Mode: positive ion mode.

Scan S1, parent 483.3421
- [76.040,79] = C2H6NO2+
- [126.022,88]
- [158.081,89] = C7H12NO3+
- [159.117,48] = C12H15+
- [199.148,62] = C15H19+
- [209.132,160] = C16H17+
- [211.148,43] = C16H19+
- [213.164,87] = C16H21+
- [227.143,110] = C16H19O+
- [227.179,66]
- [319.242,256] = C24H31+
- [337.252,488] = C24H33O+
- [412.284,1000] = C26H38NO3+
- [430.295,375] = C26H40NO4+
- [448.306,92]
- [465.286,112]
- [466.316,52]
Identity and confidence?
C26H43NO6, [M+NH4]+: glycocholic acid or an isomer (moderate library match). CC(CCC(=O)NCC(=O)O)C1CCC2C3C(O)CC4CC(O)CCC4(C)C3CC(O)C12C. Compound class: Lipids and lipid-like molecules / Steroids and steroid derivatives. RT = 7.8 min

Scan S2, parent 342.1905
- [103.039,81] = C4H7O3+
- [107.049,74] = C7H7O+
- [121.065,61] = C8H9O+
- [149.096,222] = C10H13O+
- [151.075,42] = C9H11O2+
- [177.055,370] = C10H9O3+
- [187.112,94] = C13H15O+
- [205.122,411] = C13H17O2+
- [223.060,56]
- [241.070,54] = C11H13O6+
- [251.128,381] = C14H19O4+
- [261.149,63] = C16H21O3+
- [261.185,42]
- [268.978,98]
- [284.025,100]
- [285.010,218]
- [289.180,41]
- [307.154,1000] = C17H23O5+
- [307.187,46]
- [308.062,52]
- [324.093,731]
What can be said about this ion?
C17H28NO6+; most likely C17H24O6 as [M+NH4]+. No structure assigned. RT = 7.8 min

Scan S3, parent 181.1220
- [79.055,17] = C6H7+
- [81.070,22] = C6H9+
- [93.070,52] = C7H9+
- [95.086,63] = C7H11+
- [107.086,126] = C8H11+
- [109.101,12] = C8H13+
- [119.086,17] = C9H11+
- [121.065,11] = C8H9O+
- [121.101,92] = C9H13+
- [123.080,24] = C8H11O+
- [125.060,22] = C7H9O2+
- [135.117,241] = C10H15+
- [139.075,45] = C8H11O2+
- [145.101,59] = C11H13+
- [149.096,65]
- [153.127,15] = C10H17O+
- [163.112,195] = C11H15O+
- [181.122,1000] = precursor
Best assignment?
Neutral formula C11H16O2 ([M+H]+); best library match Dihydroactinidiolide, SMILES CC1(C)CCCC2(C)OC(=O)C=C12. Class: Benzofurans. RT = 7.8 min

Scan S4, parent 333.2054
- [81.070,84] = C6H9+
- [93.070,77] = C7H9+
- [95.086,90] = C7H11+
- [101.060,298] = C5H9O2+
- [105.070,83] = C8H9+
- [107.086,116] = C8H11+
- [109.101,106] = C8H13+
- [111.044,130] = C6H7O2+
- [115.076,1000] = C6H11O2+
- [119.086,84] = C9H11+
- [121.101,85] = C9H13+
- [123.081,75] = C8H11O+
- [129.055,121] = C6H9O3+
- [133.101,77] = C10H13+
- [145.101,104] = C11H13+
- [147.065,89] = C6H11O4+
- [269.190,94] = C19H25O+
- [287.201,72] = C19H27O2+
- [297.185,92] = C20H25O2+
- [315.159,85]
- [315.196,172] = C20H27O3+
- [333.206,246] = precursor
Which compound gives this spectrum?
Ion formula C20H29O4+; adduct and structure open. RT = 7.9 min

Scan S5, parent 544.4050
- [81.070,42] = C6H9+
- [95.086,48] = C7H11+
- [97.065,68] = C6H9O+
- [99.081,49] = C6H11O+
- [101.060,101] = C5H9O2+
- [101.096,43] = C6H13O+
- [103.076,886] = C5H11O2+
- [115.076,196] = C6H11O2+
- [117.055,44] = C5H9O3+
- [117.091,1000] = C6H13O2+
- [131.071,56] = C6H11O3+
- [149.096,43] = C10H13O+
- [161.117,300] = C8H17O3+
- [175.133,384] = C9H19O3+
- [219.159,87] = C11H23O4+
- [233.175,132] = C12H25O4+
What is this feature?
C26H58NO10+; most likely C26H54O10 as [M+NH4]+. No structure assigned. RT = 7.9 min.
Structure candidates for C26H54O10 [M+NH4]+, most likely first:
- CC(O)COC(C)COC(C)COC(C)COC(C)COC(C)COC(C)COC(C)COCCO (in silico): 15%
- CCOCC(O)COC(C)COC(C)COC(C)COC(C)COC(C)COC(C)COC(C)CO: 5%
- CC(CO)OCC(C)OCC(C)OCC(C)OCC(C)OCC(C)OCC(C)OCC(C)OCCO (in silico): 5%
- other: 75%

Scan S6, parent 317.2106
- [93.070,295] = C7H9+
- [95.086,453] = C7H11+
- [105.070,342] = C8H9+
- [107.086,426] = C8H11+
- [109.101,370] = C8H13+
- [119.086,386] = C9H11+
- [121.101,297] = C9H13+
- [133.101,365] = C10H13+
- [145.101,378] = C11H13+
- [157.101,357] = C12H13+
- [159.117,365] = C12H15+
- [171.117,322] = C13H15+
- [197.132,358] = C15H17+
- [201.127,512] = C14H17O+
- [215.143,583] = C15H19O+
- [221.133,379] = C17H17+
- [239.143,309] = C17H19O+
- [257.190,662] = C18H25O+
- [281.190,427] = C20H25O+
- [299.164,387]
- [299.201,678] = C20H27O2+
- [317.212,1000] = precursor
Identity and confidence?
Ion formula C20H29O3+; adduct and structure open. RT = 7.9 min

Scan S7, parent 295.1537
- [81.070,294] = C6H9+
- [93.070,249] = C7H9+
- [95.050,854] = C6H7O+
- [95.086,324] = C7H11+
- [99.081,1000] = C6H11O+
- [105.070,273] = C8H9+
- [107.086,366] = C8H11+
- [109.102,288] = C8H13+
- [111.081,272] = C7H11O+
- [119.086,386] = C9H11+
- [121.065,355] = C8H9O+
- [121.101,342] = C9H13+
- [123.081,264] = C8H11O+
- [133.101,267] = C10H13+
- [145.101,282] = C11H13+
- [147.080,967] = C10H11O+
- [159.117,289] = C12H15+
- [213.164,269]
- [231.174,255]
- [249.148,233] = C15H21O3+
- [259.169,428]
- [277.180,604]
What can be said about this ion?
C16H23O5+; most likely C16H22O5 as [M+H]+. No structure assigned. RT = 7.9 min

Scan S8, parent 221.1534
- [81.071,158] = C6H9+
- [91.055,187] = C7H7+
- [93.070,191] = C7H9+
- [95.086,274] = C7H11+
- [105.070,348] = C8H9+
- [107.086,342] = C8H11+
- [109.102,172] = C8H13+
- [119.086,561] = C9H11+
- [121.101,252] = C9H13+
- [123.081,207] = C8H11O+
- [133.101,546] = C10H13+
- [147.080,166] = C10H11O+
- [147.117,416] = C11H15+
- [161.096,271] = C11H13O+
- [161.132,593] = C12H17+
- [163.112,175] = C11H15O+
- [175.112,245] = C12H15O+
- [175.148,671] = C13H19+
- [185.132,154] = C14H17+
- [203.106,187]
- [203.143,491] = C14H19O+
- [221.153,1000] = precursor
What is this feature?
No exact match. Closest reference: Walleminone, C=C1CC(O)C(O)C(C)C(=O)CC2C1CC2(C)C ([M+H-H2O]+ 235.1693), shifted by -14.0157 (-CH2). (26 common, 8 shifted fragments) That gives C14H21O2+. The scaffold is a hypothesis. RT = 7.9 min

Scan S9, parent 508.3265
- [76.040,167] = C2H6NO2+
- [95.086,110] = C7H11+
- [107.086,114] = C8H11+
- [109.101,103] = C8H13+
- [119.086,103] = C9H11+
- [121.101,115] = C9H13+
- [133.101,89] = C10H13+
- [147.117,89] = C11H15+
- [158.081,126] = C7H12NO3+
- [159.117,117] = C12H15+
- [185.132,104] = C14H17+
- [199.148,110] = C15H19+
- [209.133,214] = C16H17+
- [211.148,107] = C16H19+
- [213.164,146] = C16H21+
- [227.143,166] = C16H19O+
- [227.178,132]
- [270.957,88]
- [319.242,419]
- [337.252,754]
- [412.285,1000] = C26H38NO3+
- [430.295,132] = C26H40NO4+
Which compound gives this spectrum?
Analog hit: glycocholic acid | CC(CCC(=O)NCC(=O)O)C1CCC2C3C(O)CC4CC(O)CCC4(C)C3CC(O)C12C | [M+H]+ | delta +42.0106 | +C2H2O. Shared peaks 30, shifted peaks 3. That gives C28H45NO7 ([M+H]+). The formula is firmer than the structure. RT = 7.9 min

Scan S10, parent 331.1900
- [81.070,183] = C6H9+
- [93.070,156] = C7H9+
- [95.086,240] = C7H11+
- [105.070,168] = C8H9+
- [107.086,244] = C8H11+
- [109.065,142] = C7H9O+
- [109.101,187] = C8H13+
- [119.086,220] = C9H11+
- [121.101,202] = C9H13+
- [131.086,168] = C10H11+
- [133.101,194] = C10H13+
- [135.080,172] = C9H11O+
- [145.101,235] = C11H13+
- [149.096,160] = C10H13O+
- [157.101,167] = C12H13+
- [171.116,150] = C13H15+
- [267.174,215] = C19H23O+
- [285.185,278] = C19H25O2+
- [295.169,209] = C20H23O2+
- [313.144,211]
- [313.180,524] = C20H25O3+
- [331.189,1000] = precursor
What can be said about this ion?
Ion formula C20H27O4+; adduct and structure open. RT = 8.0 min

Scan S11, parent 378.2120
- [83.050,96] = C5H7O+
- [97.065,49] = C6H9O+
- [101.060,124] = C5H9O2+
- [111.044,625] = C6H7O2+
- [115.076,254] = C6H11O2+
- [129.055,396] = C6H9O3+
- [143.070,655] = C7H11O3+
- [147.065,134] = C6H11O4+
- [161.081,729] = C7H13O4+
- [183.102,154] = C10H15O3+
- [201.112,347] = C10H17O4+
- [215.128,1000] = C11H19O4+
- [361.188,56]
What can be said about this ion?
C17H32NO8+; most likely C17H28O8 as [M+NH4]+. No structure assigned. Class: Carboxylic acids and derivatives. RT = 8.0 min.
Structure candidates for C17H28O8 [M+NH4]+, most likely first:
- COC(=O)CCCCC(=O)OCCCCOC(=O)CCCCC(=O)O (in silico): 7%
- O=C(O)CCCCCC(=O)OCCCCOC(=O)CCCCC(=O)O (in silico): 4%
- other: 89%

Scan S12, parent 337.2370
- [81.070,391] = C6H9+
- [93.070,300] = C7H9+
- [95.086,577] = C7H11+
- [105.070,380] = C8H9+
- [107.086,541] = C8H11+
- [109.101,477] = C8H13+
- [119.086,458] = C9H11+
- [121.101,501] = C9H13+
- [123.117,337] = C9H15+
- [133.101,372] = C10H13+
- [135.117,305] = C10H15+
- [137.096,318] = C9H13O+
- [145.101,340] = C11H13+
- [147.117,583] = C11H15+
- [159.117,338] = C12H15+
- [163.112,367] = C11H15O+
- [165.127,706] = C11H17O+
- [261.185,261] = C17H25O2+
- [275.200,499] = C18H27O2+
- [301.216,1000] = C20H29O2+
- [319.190,287]
- [319.227,294] = C20H31O3+
What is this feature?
Ion formula C20H33O4+; adduct and structure open. RT = 8.0 min

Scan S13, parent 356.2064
- [83.086,200] = C6H11+
- [97.102,120] = C7H13+
- [103.039,65] = C4H7O3+
- [121.029,279] = C7H5O2+
- [125.096,49] = C8H13O+
- [143.107,250] = C8H15O2+
- [149.023,129] = C8H5O3+
- [177.054,244] = C10H9O3+
- [223.060,379]
- [275.164,692] = C17H23O3+
- [321.169,1000] = C18H25O5+
- [338.109,44]
Which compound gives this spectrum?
C18H30NO6+; most likely C18H26O6 as [M+NH4]+. No structure assigned. RT = 8.0 min

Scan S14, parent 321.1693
- [81.069,72] = C6H9+
- [95.085,79]
- [105.069,70]
- [107.084,82]
- [109.100,150]
- [119.086,76] = C9H11+
- [121.029,383] = C7H5O2+
- [121.100,76]
- [133.101,72] = C10H13+
- [149.023,194] = C8H5O3+
- [159.117,82] = C12H15+
- [161.096,70] = C11H13O+
- [177.055,591] = C10H9O3+
- [191.107,99] = C12H15O2+
- [223.060,337] = C11H11O5+
- [245.190,170]
- [257.154,128] = C17H21O2+
- [275.164,1000] = C17H23O3+
- [285.185,74]
- [303.159,108] = C18H23O4+
- [303.196,95]
- [321.170,639] = precursor
What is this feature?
Ion formula C18H25O5+; adduct and structure open. RT = 8.0 min

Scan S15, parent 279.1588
- [81.070,122] = C6H9+
- [93.070,112] = C7H9+
- [95.086,158] = C7H11+
- [107.086,163] = C8H11+
- [109.101,199] = C8H13+
- [119.086,149] = C9H11+
- [121.101,174] = C9H13+
- [123.081,97] = C8H11O+
- [133.101,161] = C10H13+
- [135.080,134] = C9H11O+
- [145.101,137] = C11H13+
- [147.117,105] = C11H15+
- [159.117,139] = C12H15+
- [173.133,132] = C13H17+
- [187.148,111] = C14H19+
- [215.143,190] = C15H19O+
- [219.138,116] = C14H19O2+
- [233.153,1000] = C15H21O2+
- [243.138,144] = C16H19O2+
- [261.149,948] = C16H21O3+
- [261.184,146]
- [279.158,581] = precursor
Best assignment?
C16H23O4+; most likely C16H22O4 as [M+H]+. No structure assigned. RT = 8.0 min

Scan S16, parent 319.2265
- [81.070,809] = C6H9+
- [93.070,687] = C7H9+
- [95.086,757] = C7H11+
- [105.070,615] = C8H9+
- [107.086,880] = C8H11+
- [109.101,757] = C8H13+
- [119.086,767] = C9H11+
- [121.101,545] = C9H13+
- [133.101,729] = C10H13+
- [145.101,555] = C11H13+
- [147.117,509] = C11H15+
- [157.101,552] = C12H13+
- [159.117,529] = C12H15+
- [161.096,570] = C11H13O+
- [171.117,468] = C13H15+
- [173.132,478] = C13H17+
- [185.132,506] = C14H17+
- [215.143,745] = C15H19O+
- [283.206,662] = C20H27O+
- [301.179,765]
- [301.216,1000] = C20H29O2+
- [319.227,670] = precursor
What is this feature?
Ion formula C20H31O3+; adduct and structure open. Co-elutes with S12, which gives this ion as a fragment: possibly formed in the source. RT = 8.0 min

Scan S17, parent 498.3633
- [97.065,219] = C6H9O+
- [99.081,46] = C6H11O+
- [101.096,45] = C6H13O+
- [115.076,862] = C6H11O2+
- [117.091,1000] = C6H13O2+
- [173.117,68] = C9H17O3+
- [175.133,393] = C9H19O3+
- [231.159,53] = C12H23O4+
- [233.175,135] = C12H25O4+
Best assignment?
C24H52NO9+; most likely C24H48O9 as [M+NH4]+. No structure assigned. RT = 8.0 min

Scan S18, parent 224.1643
- [95.086,26] = C7H11+
- [123.081,25] = C8H11O+
- [150.091,31] = C9H12NO+
- [152.107,34] = C9H14NO+
- [163.100,31]
- [164.107,203] = C10H14NO+
- [168.102,113] = C9H14NO2+
- [178.122,37]
- [206.154,602] = C13H20NO+
- [224.164,1000] = precursor
Annotation?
C13H22NO2+; most likely C13H21NO2 as [M+H]+. No structure assigned. RT = 8.0 min

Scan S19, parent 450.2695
- [101.060,152] = C5H9O2+
- [111.044,284] = C6H7O2+
- [129.055,250] = C6H9O3+
- [147.065,128] = C6H11O4+
- [201.112,87] = C10H17O4+
- [215.128,1000] = C11H19O4+
- [233.138,40] = C11H21O5+
- [287.185,84] = C15H27O5+
- [343.175,47]
- [415.232,177] = C21H35O8+
Which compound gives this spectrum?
C21H40NO9+; most likely C21H36O9 as [M+NH4]+. No structure assigned. RT = 8.0 min

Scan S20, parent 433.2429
- [83.050,49] = C5H7O+
- [101.060,197] = C5H9O2+
- [111.044,333] = C6H7O2+
- [129.055,302] = C6H9O3+
- [147.065,199] = C6H11O4+
- [201.112,95] = C10H17O4+
- [215.128,1000] = C11H19O4+
- [287.185,75] = C15H27O5+
- [415.233,124] = C21H35O8+
Best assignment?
Ion formula C21H37O9+; adduct and structure open. RT = 8.0 min

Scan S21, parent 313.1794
- [81.070,64] = C6H9+
- [93.070,49] = C7H9+
- [95.086,85] = C7H11+
- [105.070,47] = C8H9+
- [107.086,68] = C8H11+
- [109.065,62] = C7H9O+
- [109.101,72] = C8H13+
- [111.081,53] = C7H11O+
- [121.101,63] = C9H13+
- [123.081,43] = C8H11O+
- [131.086,46] = C10H11+
- [133.101,42] = C10H13+
- [157.101,95] = C12H13+
- [159.080,655] = C11H11O+
- [185.096,274] = C13H13O+
- [197.096,47] = C14H13O+
- [211.112,60] = C15H15O+
- [252.150,53]
- [267.174,119] = C19H23O+
- [295.133,41]
- [295.168,57]
- [313.179,1000] = precursor
Which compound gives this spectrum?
Ion formula C20H25O3+; adduct and structure open. RT = 8.1 min

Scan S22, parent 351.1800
- [93.070,202] = C7H9+
- [95.086,309] = C7H11+
- [101.060,585] = C5H9O2+
- [102.064,196]
- [103.039,973] = C4H7O3+
- [107.086,236] = C8H11+
- [109.101,317] = C8H13+
- [119.086,250] = C9H11+
- [133.101,218] = C10H13+
- [145.101,196] = C11H13+
- [147.080,262] = C10H11O+
- [161.096,331] = C11H13O+
- [187.112,251] = C13H15O+
- [213.128,262] = C15H17O+
- [231.138,324] = C15H19O2+
- [243.137,229] = C16H19O2+
- [301.216,443]
- [305.175,429] = C18H25O4+
- [315.196,285]
- [333.169,197]
- [333.206,285]
- [351.180,1000] = precursor
What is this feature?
Ion formula C19H27O6+; adduct and structure open. RT = 8.1 min

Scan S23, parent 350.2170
- [83.050,41] = C5H7O+
- [95.086,60] = C7H11+
- [101.060,1000] = C5H9O2+
- [107.086,45] = C8H11+
- [111.044,247] = C6H7O2+
- [119.086,42] = C9H11+
- [129.055,240] = C6H9O3+
- [147.065,146] = C6H11O4+
- [187.112,47] = C13H15O+
- [215.128,290] = C11H19O4+
- [229.105,49]
- [247.117,162] = C11H19O6+
- [269.154,80]
- [287.164,70]
- [297.149,50]
- [297.185,62]
- [315.182,288]
- [333.170,87]
Best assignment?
C16H32NO7+; most likely C16H28O7 as [M+NH4]+. No structure assigned. RT = 8.1 min

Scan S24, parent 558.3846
- [87.045,44] = C4H7O2+
- [99.081,46] = C6H11O+
- [101.060,111] = C5H9O2+
- [115.076,124] = C6H11O2+
- [117.055,1000] = C5H9O3+
- [117.091,896] = C6H13O2+
- [131.070,81] = C6H11O3+
- [145.086,41] = C7H13O3+
- [175.098,86] = C8H15O4+
- [175.133,319] = C9H19O3+
- [233.174,136] = C12H25O4+
- [475.991,40]
Identity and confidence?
C26H56NO11+; most likely C26H52O11 as [M+NH4]+. No structure assigned. RT = 8.1 min.
Structure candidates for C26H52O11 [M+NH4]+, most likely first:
- CC(O)COC(C)COC(C)COC(C)COC(C)COC(C)COC(C)COC(C)COCC(=O)O (in silico): 9%
- CC(CO)OCC(C)OCC(C)OCC(C)OCC(C)OCC(C)OCC(C)OCC(C)OCC(=O)O (in silico): 3%
- other: 88%

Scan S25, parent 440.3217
- [97.065,133] = C6H9O+
- [101.060,130] = C5H9O2+
- [115.076,1000] = C6H11O2+
- [117.091,138] = C6H13O2+
- [155.107,225] = C9H15O2+
- [173.118,119] = C9H17O3+
- [211.168,47]
- [231.158,76] = C12H23O4+
- [405.282,57]
Best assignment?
C21H46NO8+; most likely C21H42O8 as [M+NH4]+. No structure assigned. RT = 8.1 min

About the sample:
Source given for the study: environmental samples
Instrument: Q Exactive
This injection: material: seawater dissolved organic matter; method: C18 reverse phase, Q Exactive; setting: nearshore; depth (m): 11; extract: solid phase extraction (PPL), methanol elution
Project: DOM samples from Aruba 2019
